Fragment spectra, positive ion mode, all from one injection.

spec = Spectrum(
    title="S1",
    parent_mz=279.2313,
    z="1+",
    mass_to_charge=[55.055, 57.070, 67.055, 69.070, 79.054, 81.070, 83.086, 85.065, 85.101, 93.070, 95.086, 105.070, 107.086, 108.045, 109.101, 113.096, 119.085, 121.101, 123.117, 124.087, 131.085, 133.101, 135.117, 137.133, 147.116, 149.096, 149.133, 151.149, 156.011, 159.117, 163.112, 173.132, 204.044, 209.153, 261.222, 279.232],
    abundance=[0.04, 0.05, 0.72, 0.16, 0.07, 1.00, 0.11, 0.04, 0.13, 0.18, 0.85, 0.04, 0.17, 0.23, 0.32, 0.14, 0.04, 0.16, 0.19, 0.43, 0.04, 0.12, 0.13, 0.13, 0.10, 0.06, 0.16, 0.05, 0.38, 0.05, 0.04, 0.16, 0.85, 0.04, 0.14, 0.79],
    ion=["", "C4H9+", "C5H7+", "C5H9+", "C6H7+", "C6H9+", "C6H11+", "C5H9O+", "C6H13+", "C7H9+", "C7H11+", "C8H9+", "C8H11+", "", "C8H13+", "C7H13O+", "C9H11+", "C9H13+", "C9H15+", "", "C10H11+", "C10H13+", "C10H15+", "C10H17+", "C11H15+", "C10H13O+", "C11H17+", "C11H19+", "", "", "C11H15O+", "", "", "C13H21O2+ (loss of C5H10)", "C18H29O+ (loss of H2O)", "precursor"]
)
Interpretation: Composition C18H31O2+; not identified further. Class: Fatty Acyls. (p = 1.00). It comes off at 4.5 min.

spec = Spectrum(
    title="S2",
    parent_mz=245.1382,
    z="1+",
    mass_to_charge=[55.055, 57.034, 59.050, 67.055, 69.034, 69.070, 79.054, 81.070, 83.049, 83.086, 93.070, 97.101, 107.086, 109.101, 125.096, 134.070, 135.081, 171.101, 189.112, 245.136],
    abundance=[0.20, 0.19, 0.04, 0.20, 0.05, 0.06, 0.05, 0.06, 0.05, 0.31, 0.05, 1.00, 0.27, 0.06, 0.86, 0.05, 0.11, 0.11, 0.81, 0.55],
    ion=["C4H7+", "C3H5O+", "C3H7O+", "C5H7+", "C4H5O+", "C5H9+", "C6H7+", "C6H9+", "", "C6H11+", "C7H9+", "C7H13+", "C8H11+", "C8H13+", "C8H13O+", "", "C9H11O+", "C9H15O3+ (loss of C3H6O2)", "C9H17O4+ (loss of C3H4O)", "precursor"]
)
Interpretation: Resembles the [M+H]+ spectrum of Diethyl 2-methyl-3-oxosuccinate (CCOC(=O)C(=O)C(C)C(=O)OCC, m/z 203.0914); the precursor differs by +C3H6. So [M+H]+ of C12H20O5. The scaffold is a hypothesis. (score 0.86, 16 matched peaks). It comes off at 4.6 min.

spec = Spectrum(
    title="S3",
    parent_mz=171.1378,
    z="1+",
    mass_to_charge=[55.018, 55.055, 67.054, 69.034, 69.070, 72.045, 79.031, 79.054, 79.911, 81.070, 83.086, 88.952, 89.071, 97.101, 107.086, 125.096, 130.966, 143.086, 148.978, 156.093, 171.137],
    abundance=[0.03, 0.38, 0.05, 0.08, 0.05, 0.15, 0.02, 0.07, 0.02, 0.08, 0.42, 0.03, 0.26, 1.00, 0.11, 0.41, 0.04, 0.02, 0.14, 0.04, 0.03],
    ion=["", "C4H7+", "C5H7+", "C4H5O+", "C5H9+", "", "", "C6H7+ (loss of C4H12O2)", "", "C6H9+ (loss of C4H10O2)", "C6H11+ (loss of C4H8O2)", "", "", "C7H13+ (loss of C3H6O2)", "C8H11+ (loss of C2H8O2)", "C8H13O+ (loss of C2H6O)", "", "", "", "", "precursor"]
)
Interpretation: Composition C10H19O2+; not identified further. (p = 1.00). It comes off at 4.6 min.

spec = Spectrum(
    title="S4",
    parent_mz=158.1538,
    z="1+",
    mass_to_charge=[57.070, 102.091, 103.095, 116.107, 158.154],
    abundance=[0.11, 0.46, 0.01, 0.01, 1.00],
    ion=["C4H9+", "C5H12NO+ (loss of C4H8)", "", "", "precursor"]
)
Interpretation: Likely formula C9H19NO ([M+H]+, ion C9H20NO+). (p = 0.98). It comes off at 4.6 min.

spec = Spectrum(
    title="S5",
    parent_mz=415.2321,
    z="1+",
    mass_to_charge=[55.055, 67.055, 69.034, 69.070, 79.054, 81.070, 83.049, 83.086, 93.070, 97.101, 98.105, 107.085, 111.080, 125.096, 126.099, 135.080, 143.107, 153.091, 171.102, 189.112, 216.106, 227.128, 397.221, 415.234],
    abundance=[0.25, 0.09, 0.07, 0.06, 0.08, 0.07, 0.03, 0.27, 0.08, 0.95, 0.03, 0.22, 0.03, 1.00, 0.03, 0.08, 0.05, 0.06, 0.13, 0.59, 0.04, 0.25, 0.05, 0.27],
    ion=["C4H7+", "C5H7+", "C4H5O+", "C5H9+", "C6H7+", "C6H9+", "", "C6H11+", "C7H9+", "C7H13+", "", "C8H11+", "", "C8H13O+", "", "C9H11O+", "C8H15O2+", "C9H13O2+", "C9H15O3+", "C9H17O4+", "", "C12H19O4+", "C21H33O7+ (loss of H2O)", "precursor"]
)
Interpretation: Composition C21H35O8+; not identified further. (p = 0.94). It comes off at 4.6 min.

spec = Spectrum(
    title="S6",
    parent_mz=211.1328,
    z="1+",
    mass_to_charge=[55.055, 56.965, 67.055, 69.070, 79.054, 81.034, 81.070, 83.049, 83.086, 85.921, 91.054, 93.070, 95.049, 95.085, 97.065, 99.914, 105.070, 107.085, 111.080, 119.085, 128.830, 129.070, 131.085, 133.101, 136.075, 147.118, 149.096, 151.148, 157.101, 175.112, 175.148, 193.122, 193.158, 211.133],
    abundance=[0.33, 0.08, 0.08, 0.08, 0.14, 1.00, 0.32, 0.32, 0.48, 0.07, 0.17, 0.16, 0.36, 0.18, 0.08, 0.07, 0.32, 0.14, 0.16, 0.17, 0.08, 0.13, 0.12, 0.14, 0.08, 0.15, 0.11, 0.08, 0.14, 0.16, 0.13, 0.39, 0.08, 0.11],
    ion=["C4H7+", "", "C5H7+", "C5H9+", "C6H7+", "C5H5O+", "C6H9+", "C5H7O+", "C6H11+", "", "C7H7+", "C7H9+", "C6H7O+", "C7H11+", "C6H9O+", "", "C8H9+", "C8H11+", "C7H11O+", "C9H11+ (loss of C3H8O3)", "", "C10H9+ (loss of C2H10O3)", "C10H11+ (loss of C2H8O3)", "C10H13+ (loss of C2H6O3)", "", "C11H15+ (loss of CH2O2 + H2O)", "C10H13O+ (loss of C2H6O2)", "", "C12H13+ (loss of 3 H2O)", "C12H15O+ (loss of 2 H2O)", "", "C12H17O2+ (loss of H2O)", "", "precursor"]
)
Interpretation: Composition C12H19O3+; not identified further. (p = 1.00). It comes off at 4.7 min.
Structure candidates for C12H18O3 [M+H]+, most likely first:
- 0.47 2-furan-octanoic acid, O=C(O)CCCCCCCc1ccco1
- 0.53 none of these

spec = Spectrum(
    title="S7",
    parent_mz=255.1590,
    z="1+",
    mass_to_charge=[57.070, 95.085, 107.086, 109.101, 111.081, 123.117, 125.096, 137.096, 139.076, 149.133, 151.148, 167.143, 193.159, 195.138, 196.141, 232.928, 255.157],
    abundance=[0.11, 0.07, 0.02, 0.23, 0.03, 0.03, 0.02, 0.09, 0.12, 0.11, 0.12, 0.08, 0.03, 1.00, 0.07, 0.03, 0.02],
    ion=["C4H9+", "C7H11+", "", "C8H13+", "", "", "", "C9H13O+", "C8H11O2+", "C11H17+", "C11H19+", "C11H19O+ (loss of C3H4O3)", "", "C12H19O2+ (loss of C2H4O2)", "", "", "precursor"]
)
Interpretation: Likely formula C14H22O4 ([M+H]+, ion C14H23O4+). (p = 0.90). It comes off at 4.8 min.

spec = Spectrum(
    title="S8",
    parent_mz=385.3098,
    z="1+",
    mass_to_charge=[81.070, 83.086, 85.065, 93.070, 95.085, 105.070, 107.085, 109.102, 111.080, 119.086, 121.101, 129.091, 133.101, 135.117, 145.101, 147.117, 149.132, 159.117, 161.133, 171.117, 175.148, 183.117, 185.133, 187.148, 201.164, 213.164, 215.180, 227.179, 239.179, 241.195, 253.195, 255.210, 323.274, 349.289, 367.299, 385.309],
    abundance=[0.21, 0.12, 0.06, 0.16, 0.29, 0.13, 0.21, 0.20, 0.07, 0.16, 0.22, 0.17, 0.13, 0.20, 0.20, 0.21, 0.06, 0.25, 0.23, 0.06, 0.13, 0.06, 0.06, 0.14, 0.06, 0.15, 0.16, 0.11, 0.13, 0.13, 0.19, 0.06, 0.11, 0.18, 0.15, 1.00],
    ion=["C6H9+", "C6H11+", "C5H9O+", "C7H9+", "C7H11+", "C8H9+", "C8H11+", "C8H13+", "C7H11O+", "C9H11+", "C9H13+", "C7H13O2+", "C10H13+", "C10H15+", "C11H13+", "C11H15+", "C11H17+", "C12H15+", "C12H17+", "C13H15+", "C13H19+", "C14H15+", "C14H17+", "C14H19+", "C15H21+", "C16H21+", "C16H23+", "C17H23+", "C18H23+", "C18H25+", "C19H25+", "C19H27+", "C24H35+ (loss of C2H6O2)", "C26H37+ (loss of 2 H2O)", "C26H39O+ (loss of H2O)", "precursor"]
)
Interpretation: Composition C26H41O2+; not identified further. Class: Steroids and steroid derivatives. (p = 1.00). It comes off at 4.8 min.

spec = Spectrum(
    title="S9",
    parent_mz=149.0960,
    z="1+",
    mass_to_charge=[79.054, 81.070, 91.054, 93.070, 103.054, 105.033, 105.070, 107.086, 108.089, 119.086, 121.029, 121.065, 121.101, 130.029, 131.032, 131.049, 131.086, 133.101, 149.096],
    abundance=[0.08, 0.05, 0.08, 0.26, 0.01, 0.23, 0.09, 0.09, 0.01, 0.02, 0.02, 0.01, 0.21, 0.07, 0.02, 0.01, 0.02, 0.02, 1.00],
    ion=["C6H7+ (loss of C4H6O)", "C6H9+ (loss of C4H4O)", "C7H7+ (loss of C3H6O)", "C7H9+ (loss of C3H4O)", "C8H7+ (loss of C2H6O)", "C7H5O+ (loss of C3H8)", "C8H9+ (loss of C2H4O)", "C8H11+ (loss of C2H2O)", "", "C9H11+ (loss of CH2O)", "", "C8H9O+ (loss of C2H4)", "C9H13+ (loss of CO)", "", "", "", "C10H11+ (loss of H2O)", "", "precursor"]
)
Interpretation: Composition C10H13O+; not identified further. (p = 1.00). It comes off at 4.8 min.

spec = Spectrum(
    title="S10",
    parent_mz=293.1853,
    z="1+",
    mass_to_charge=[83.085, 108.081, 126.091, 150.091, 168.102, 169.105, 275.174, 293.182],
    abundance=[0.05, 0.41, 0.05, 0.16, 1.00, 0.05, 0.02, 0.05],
    ion=["C6H11+", "C7H10N+", "C7H12NO+", "C9H12NO+", "C9H14NO2+", "", "", ""]
)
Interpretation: Composition C16H25N2O3+; not identified further. (p = 0.98). It comes off at 4.9 min.

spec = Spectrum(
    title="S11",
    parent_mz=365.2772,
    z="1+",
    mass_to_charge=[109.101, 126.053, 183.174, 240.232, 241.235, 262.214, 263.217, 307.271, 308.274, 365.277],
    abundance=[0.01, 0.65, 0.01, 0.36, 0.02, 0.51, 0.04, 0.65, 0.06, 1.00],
    ion=["", "C4H9NNaO2+", "", "C15H30NO+", "", "C15H29NNaO+", "", "C17H36N2NaO+ (loss of C2H2O2)", "", "precursor"]
)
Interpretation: [M+Na]+ of C19H38N2O3: Lauramidopropyl betaine, CCCCCCCCCCCC(=O)NCCC[N+](C)(C)CC(=O)[O-], or an isomer much like it. (p = 0.94). It comes off at 4.9 min.
Structure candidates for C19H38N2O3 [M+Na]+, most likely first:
- 0.94 Lauramidopropyl betaine, CCCCCCCCCCCC(=O)NCCC[N+](C)(C)CC(=O)[O-]
- 0.06 none of these

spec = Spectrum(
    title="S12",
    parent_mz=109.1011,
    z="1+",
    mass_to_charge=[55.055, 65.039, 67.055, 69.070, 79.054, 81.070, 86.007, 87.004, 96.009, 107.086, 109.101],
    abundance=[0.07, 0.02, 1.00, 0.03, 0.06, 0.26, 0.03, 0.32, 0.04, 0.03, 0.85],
    ion=["C4H7+ (loss of C4H6)", "", "C5H7+ (loss of C3H6)", "", "C6H7+ (loss of C2H6)", "C6H9+ (loss of C2H4)", "", "", "", "", "precursor"]
)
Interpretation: Composition C8H13+; not identified further. (p = 1.00). It comes off at 5.0 min.

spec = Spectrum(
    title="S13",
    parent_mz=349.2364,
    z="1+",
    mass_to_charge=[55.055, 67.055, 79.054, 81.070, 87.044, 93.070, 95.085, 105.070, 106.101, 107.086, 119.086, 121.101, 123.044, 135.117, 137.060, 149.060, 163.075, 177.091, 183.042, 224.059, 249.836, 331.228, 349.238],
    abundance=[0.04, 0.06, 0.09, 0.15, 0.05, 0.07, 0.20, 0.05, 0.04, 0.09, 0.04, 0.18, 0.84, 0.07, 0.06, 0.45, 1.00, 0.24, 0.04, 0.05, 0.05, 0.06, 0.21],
    ion=["C4H7+", "C5H7+", "C6H7+", "C6H9+", "C4H7O2+", "C7H9+", "C7H11+", "C8H9+", "", "C8H11+", "C9H11+", "C9H13+", "C7H7O2+", "C10H15+", "C8H9O2+", "C9H9O2+", "C10H11O2+", "C11H13O2+", "", "", "", "C21H31O3+ (loss of H2O)", "precursor"]
)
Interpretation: Composition C21H33O4+; not identified further. (p = 1.00). It comes off at 5.1 min.

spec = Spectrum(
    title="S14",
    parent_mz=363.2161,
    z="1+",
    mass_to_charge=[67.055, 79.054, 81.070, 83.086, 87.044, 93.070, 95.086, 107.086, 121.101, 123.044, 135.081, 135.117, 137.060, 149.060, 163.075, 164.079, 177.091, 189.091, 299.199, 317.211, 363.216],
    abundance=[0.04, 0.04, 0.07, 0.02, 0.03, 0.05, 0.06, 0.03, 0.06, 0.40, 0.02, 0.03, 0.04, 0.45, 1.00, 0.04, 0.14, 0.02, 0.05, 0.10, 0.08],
    ion=["C5H7+", "", "C6H9+", "", "", "C7H9+", "C7H11+", "", "C9H13+", "C7H7O2+", "", "", "", "C9H9O2+", "C10H11O2+", "", "C11H13O2+", "", "C20H27O2+ (loss of CH2O2 + H2O)", "C20H29O3+ (loss of CH2O2)", "precursor"]
)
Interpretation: Composition C21H31O5+; not identified further. (p = 1.00). It comes off at 5.2 min.

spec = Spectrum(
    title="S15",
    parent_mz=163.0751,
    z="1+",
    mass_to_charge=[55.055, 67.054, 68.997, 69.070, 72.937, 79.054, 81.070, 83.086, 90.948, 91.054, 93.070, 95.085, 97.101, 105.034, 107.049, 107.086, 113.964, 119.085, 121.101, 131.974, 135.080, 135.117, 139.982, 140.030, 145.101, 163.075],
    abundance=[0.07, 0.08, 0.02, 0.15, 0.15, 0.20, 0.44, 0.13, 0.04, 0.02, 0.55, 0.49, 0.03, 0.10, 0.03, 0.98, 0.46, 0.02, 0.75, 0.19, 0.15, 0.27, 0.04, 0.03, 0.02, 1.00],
    ion=["C4H7+", "C5H7+ (loss of C5H4O2)", "", "", "", "C6H7+ (loss of C4H4O2)", "C6H9+ (loss of C4H2O2)", "", "", "", "C7H9+ (loss of C3H2O2)", "", "", "C7H5O+ (loss of C3H6O)", "", "C8H11+ (loss of C2O2)", "", "", "", "", "C9H11O+ (loss of CO)", "", "", "", "", "precursor"]
)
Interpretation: Composition C10H11O2+; not identified further. (p = 1.00) Possibly an in-source product of S13. It comes off at 5.2 min.

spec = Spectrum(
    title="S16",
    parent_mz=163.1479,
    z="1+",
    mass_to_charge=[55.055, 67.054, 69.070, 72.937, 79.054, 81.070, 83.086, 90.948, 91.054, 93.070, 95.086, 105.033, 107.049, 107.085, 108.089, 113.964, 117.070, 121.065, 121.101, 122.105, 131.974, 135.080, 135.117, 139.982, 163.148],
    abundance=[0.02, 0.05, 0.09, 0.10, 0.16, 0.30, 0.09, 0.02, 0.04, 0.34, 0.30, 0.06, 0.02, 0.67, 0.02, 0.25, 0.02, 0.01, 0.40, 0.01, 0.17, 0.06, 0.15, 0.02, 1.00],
    ion=["", "C5H7+ (loss of C7H12)", "C5H9+ (loss of C7H10)", "", "C6H7+ (loss of C6H12)", "C6H9+ (loss of C6H10)", "C6H11+ (loss of C6H8)", "", "C7H7+ (loss of C5H12)", "C7H9+ (loss of C5H10)", "C7H11+ (loss of C5H8)", "", "", "C8H11+ (loss of C4H8)", "", "", "", "", "C9H13+ (loss of C3H6)", "", "", "", "C10H15+ (loss of C2H4)", "", "precursor"]
)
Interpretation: Composition C12H19+; not identified further. (p = 0.99). It comes off at 5.2 min.

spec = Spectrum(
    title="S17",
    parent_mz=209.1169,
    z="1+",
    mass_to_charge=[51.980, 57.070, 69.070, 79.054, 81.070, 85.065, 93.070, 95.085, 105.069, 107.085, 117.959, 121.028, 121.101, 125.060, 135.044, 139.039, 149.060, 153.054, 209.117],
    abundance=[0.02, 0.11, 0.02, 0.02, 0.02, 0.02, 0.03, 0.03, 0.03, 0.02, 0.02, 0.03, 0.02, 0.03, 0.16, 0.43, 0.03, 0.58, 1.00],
    ion=["", "C4H9+", "", "", "", "C5H9O+", "C7H9+", "C7H11+", "C8H9+", "C8H11+", "", "C7H5O2+ (loss of C5H12O)", "", "C7H9O2+ (loss of C5H8O)", "C8H7O2+ (loss of C4H10O)", "C7H7O3+ (loss of C5H10)", "C9H9O2+ (loss of C3H8O)", "C8H9O3+ (loss of C4H8)", "precursor"]
)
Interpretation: Composition C12H17O3+; not identified further. (p = 1.00). It comes off at 5.2 min.

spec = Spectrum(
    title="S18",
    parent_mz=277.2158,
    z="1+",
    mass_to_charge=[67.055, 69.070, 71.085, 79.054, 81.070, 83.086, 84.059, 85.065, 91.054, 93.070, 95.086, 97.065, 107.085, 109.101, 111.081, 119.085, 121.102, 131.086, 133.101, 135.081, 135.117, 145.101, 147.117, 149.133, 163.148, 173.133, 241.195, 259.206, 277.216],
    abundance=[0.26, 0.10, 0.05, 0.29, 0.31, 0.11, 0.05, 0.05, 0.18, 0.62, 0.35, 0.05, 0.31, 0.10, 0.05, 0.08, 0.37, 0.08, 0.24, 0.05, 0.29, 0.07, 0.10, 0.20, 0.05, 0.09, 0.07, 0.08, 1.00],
    ion=["C5H7+", "C5H9+", "C5H11+", "C6H7+", "C6H9+", "C6H11+", "", "C5H9O+", "C7H7+", "C7H9+", "C7H11+", "C6H9O+", "C8H11+", "C8H13+", "C7H11O+", "C9H11+", "C9H13+", "C10H11+", "C10H13+", "C9H11O+", "C10H15+", "C11H13+", "C11H15+", "C11H17+", "C12H19+", "C13H17+", "C18H25+ (loss of 2 H2O)", "C18H27O+ (loss of H2O)", "precursor"]
)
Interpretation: Composition C18H29O2+; not identified further. (p = 1.00). It comes off at 5.3 min.

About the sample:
Sample origin: Homo sapiens
Acquired on: Q Exactive
Preparation in this study: Stool extracted with ethanol-water (9:1); reverse-phase C18 LC-MS/MS on a Q Exactive, positive electrospray mode, 5 uL injection.
Sample metadata: time: visit 2; extract: ethanol-water (9:1); material: stool; method: C18 reverse phase, positive mode, Q Exactive; treatment: sleep restriction/sleep loss
Title: ONR Primary - Stool
Accession: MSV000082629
